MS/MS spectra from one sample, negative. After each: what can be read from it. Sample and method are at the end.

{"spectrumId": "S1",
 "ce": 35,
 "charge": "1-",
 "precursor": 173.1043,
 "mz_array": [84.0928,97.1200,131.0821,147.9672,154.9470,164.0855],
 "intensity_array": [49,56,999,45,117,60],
 "ann": ["","","C5H11N2O2- (CH2N2 lost)","","",""]}
-> Likely formula C6H14N4O2 ([M-H]-, ion C6H13N4O2-). RT 8.6 min.
Candidates for C6H14N4O2 [M-H]-, with the chance of each: 0.13 Arginine, NC(N)=NCCCC(N)C(=O)O | 0.87 other

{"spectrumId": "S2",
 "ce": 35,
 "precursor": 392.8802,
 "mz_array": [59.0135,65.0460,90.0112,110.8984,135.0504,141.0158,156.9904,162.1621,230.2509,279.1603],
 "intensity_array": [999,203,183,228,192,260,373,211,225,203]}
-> Not annotated. RT 13.1 min.

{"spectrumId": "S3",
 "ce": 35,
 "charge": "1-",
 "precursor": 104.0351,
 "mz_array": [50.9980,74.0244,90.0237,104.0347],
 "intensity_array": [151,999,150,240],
 "ann": ["","C2H4NO2- (CH2O lost)","","C3H6NO3- (precursor)"]}
-> Likely formula C3H7NO3 ([M-H]-, ion C3H6NO3-). RT 6.4 min.
Candidates for C3H7NO3 [M-H]-, with the chance of each: 0.26 SERINE, NC(CO)C(=O)O | 0.74 other

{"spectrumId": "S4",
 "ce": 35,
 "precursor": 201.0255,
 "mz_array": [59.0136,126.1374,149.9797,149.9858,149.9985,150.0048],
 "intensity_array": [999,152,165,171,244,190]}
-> No confident match or formula. RT 10.3 min.

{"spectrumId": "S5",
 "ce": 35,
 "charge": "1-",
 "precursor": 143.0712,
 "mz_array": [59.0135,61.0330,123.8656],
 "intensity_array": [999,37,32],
 "ann": ["C2H3O2- (C5H8O lost)","",""]}
-> Ion formula C7H11O3-; adduct and structure open. RT 17.2 min.

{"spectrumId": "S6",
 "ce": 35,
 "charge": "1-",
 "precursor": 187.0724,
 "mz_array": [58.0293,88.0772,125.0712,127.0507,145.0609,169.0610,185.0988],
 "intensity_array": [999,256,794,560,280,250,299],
 "ann": ["C2H4NO-","","C6H9N2O- (CH2O3 lost)","C5H7N2O2- (C2H4O2 lost)","C5H9N2O3- (C2H2O lost)","C7H9N2O3- (H2O lost)",""]}
-> [M-H]- of C7H12N2O4. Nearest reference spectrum Aceglutamide, C(=O)(O)C(CCC(N)=O)NC(C)=O; the fit is partial, so an isomer is as likely. (Organic acids and derivatives / Carboxylic acids and derivatives). RT 3.6 min.

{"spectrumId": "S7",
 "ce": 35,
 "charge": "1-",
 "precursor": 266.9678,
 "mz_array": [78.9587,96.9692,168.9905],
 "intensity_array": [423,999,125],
 "ann": ["O3P-","H2O4P-","C3H6O6P- (H3PO4 lost)"]}
-> Likely formula C3H10O10P2 ([M-H]-, ion C3H9O10P2-). RT 6.4 min.
Candidates for C3H10O10P2 [M-H]-, with the chance of each: 0.24 (1,2-dihydroxy-3-phosphonooxypropyl) dihydrogen phosphate, O=P(O)(O)OCC(O)C(O)OP(=O)(O)O | 0.07 O=P(O)(O)OCC(O)(O)COP(=O)(O)O (in silico) | 0.69 other

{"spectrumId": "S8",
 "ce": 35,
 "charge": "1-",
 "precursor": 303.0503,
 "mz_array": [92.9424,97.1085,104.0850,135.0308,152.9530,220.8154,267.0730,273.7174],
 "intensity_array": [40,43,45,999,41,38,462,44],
 "ann": ["","","","C5H3N4O-","","","C10H11N4O5- (HCl lost)",""]}
-> Ion formula C10H12ClN4O5-; adduct and structure open. RT 4.8 min.
Candidates for C10H12N4O5 [M+Cl]-, with the chance of each: 0.30 Allopurinol riboside, OCC1OC(n2ncc3c(O)ncnc32)C(O)C1O | 0.10 Inosine, O=c1nc[nH]c2c1ncn2C1OC(CO)C(O)C1O | 0.08 O=c1ncn(C2OC(CO)C(O)C2O)c2nc[nH]c12 | 0.05 O=c1[nH]cnc2ncn(C3OC(CO)C(O)C3O)c12 | 0.47 other

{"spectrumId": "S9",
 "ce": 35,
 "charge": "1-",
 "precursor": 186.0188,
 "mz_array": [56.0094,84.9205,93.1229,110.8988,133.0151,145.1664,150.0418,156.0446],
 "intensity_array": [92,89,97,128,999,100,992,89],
 "ann": ["","","","","","","C5H4N5O- (HCl lost)",""]}
-> Ion formula C5H5ClN5O-; adduct and structure open. RT 3.9 min.
Candidates for C5H5N5O [M+Cl]-, with the chance of each: 0.35 guanine, Nc1nc(O)c2[nH]cnc2n1 | 0.65 other

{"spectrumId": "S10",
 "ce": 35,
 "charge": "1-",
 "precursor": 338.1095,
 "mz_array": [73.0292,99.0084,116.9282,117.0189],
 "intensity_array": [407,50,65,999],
 "ann": ["C3H5O2-","C4H3O3-","","C4H5O4-"]}
-> Tentative composition C12H20NO10-. RT 4.6 min.

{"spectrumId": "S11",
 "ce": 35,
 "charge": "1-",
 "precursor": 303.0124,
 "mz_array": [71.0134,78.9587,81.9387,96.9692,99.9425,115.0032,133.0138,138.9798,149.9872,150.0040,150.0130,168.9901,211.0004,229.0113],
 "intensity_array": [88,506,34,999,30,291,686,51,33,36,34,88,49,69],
 "ann": ["C3H3O2-","O3P-","","H2O4P-","","C4H3O4-","C4H5O5-","C2H4O5P-","","","","C3H6O6P-","C5H8O7P- (C2H4O4 lost)","C5H10O8P- (C2H2O3 lost)"]}
-> Ion formula C7H12O11P-; adduct and structure open. RT 6.2 min.

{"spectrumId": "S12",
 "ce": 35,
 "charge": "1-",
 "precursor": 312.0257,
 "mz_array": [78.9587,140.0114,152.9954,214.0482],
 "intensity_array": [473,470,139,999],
 "ann": ["O3P-","C2H7NO4P-","C3H6O5P-","C5H13NO6P- (H3PO4 lost)"]}
-> Precursor ion composition C5H16NO10P2-; no structure assigned. RT 6.4 min.

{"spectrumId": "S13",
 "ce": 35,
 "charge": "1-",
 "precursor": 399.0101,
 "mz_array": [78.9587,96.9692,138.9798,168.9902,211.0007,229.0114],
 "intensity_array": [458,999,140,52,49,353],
 "ann": ["O3P-","H2O4P-","C2H4O5P-","C3H6O6P-","C5H8O7P-","C5H10O8P-"]}
-> Ion formula C8H17O14P2-; adduct and structure open. RT 6.2 min.

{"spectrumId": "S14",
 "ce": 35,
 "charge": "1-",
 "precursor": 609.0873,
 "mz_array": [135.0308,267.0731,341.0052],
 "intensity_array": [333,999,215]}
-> No annotation. RT 3.7 min.

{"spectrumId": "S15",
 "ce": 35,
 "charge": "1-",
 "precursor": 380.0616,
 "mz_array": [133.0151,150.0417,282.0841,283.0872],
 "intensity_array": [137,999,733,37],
 "ann": ["","C5H4N5O-","C10H12N5O5- (H3PO4 lost)",""]}
-> Ion C10H15N5O9P-; neutral C10H16N5O9P, RDBE 6; structure open. RT 4.9 min.

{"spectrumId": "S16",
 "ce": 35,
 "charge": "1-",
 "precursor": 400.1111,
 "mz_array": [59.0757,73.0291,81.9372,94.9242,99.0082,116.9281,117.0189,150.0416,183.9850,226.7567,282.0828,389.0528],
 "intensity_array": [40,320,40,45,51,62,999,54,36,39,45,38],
 "ann": ["","C3H5O2-","","","C4H3O3-","","C4H5O4-","C5H4N5O-","","","",""]}
-> Best formula C14H19N5O9 as [M-H]-; not identified further. RT 5.0 min.

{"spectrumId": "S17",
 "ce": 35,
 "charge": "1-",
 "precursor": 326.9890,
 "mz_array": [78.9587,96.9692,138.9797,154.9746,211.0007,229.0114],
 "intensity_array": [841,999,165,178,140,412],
 "ann": ["O3P-","H2O4P-","C2H4O5P-","C2H4O6P-","","C5H10O8P- (H3PO4 lost)"]}
-> Ion formula C5H13O12P2-; adduct and structure open. RT 6.3 min.

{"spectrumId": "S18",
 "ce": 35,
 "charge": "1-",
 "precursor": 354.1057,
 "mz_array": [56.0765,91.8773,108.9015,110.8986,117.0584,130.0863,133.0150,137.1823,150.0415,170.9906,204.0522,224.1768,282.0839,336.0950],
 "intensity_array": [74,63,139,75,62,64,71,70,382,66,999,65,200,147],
 "ann": ["","","","","","C6H12NO2-","","","C5H4N5O-","","C8H6N5O2-","","C10H12N5O5- (C3H4O2 lost)",""]}
-> Likely formula C13H17N5O7 ([M-H]-, ion C13H16N5O7-). Class: Purine nucleosides. RT 4.7 min.
Candidates for C13H17N5O7 [M-H]-, with the chance of each: 0.12 CC1(O)Nc2nc3c(ncn3C3OC(CO)C(O)C3O)c(=O)n2C1O | 0.06 CC(=O)C(O)Nc1nc2c(ncn2C2OC(CO)C(O)C2O)c(=O)[nH]1 (in silico) | 0.03 CC1(O)C(O)Nc2nc3c(ncn3C3OC(CO)C(O)C3O)c(=O)n21 | 0.79 other

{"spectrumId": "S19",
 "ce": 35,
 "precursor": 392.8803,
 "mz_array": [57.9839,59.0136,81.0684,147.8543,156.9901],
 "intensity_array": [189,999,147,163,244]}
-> Not annotated. RT 11.8 min.

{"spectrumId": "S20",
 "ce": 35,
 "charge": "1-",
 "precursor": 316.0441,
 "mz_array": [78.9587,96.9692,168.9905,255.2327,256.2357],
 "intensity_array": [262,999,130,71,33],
 "ann": ["O3P-","H2O4P-","C3H6O6P-","",""]}
-> Likely formula C8H16NO10P ([M-H]-, ion C8H15NO10P-). RT 6.2 min.

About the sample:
Species: Vibrio cholerae
Instrument: Thermo Fusion Orbitrap
Sample: material: bacterial cells; strain: N16961 background; method: hilic neg
Project: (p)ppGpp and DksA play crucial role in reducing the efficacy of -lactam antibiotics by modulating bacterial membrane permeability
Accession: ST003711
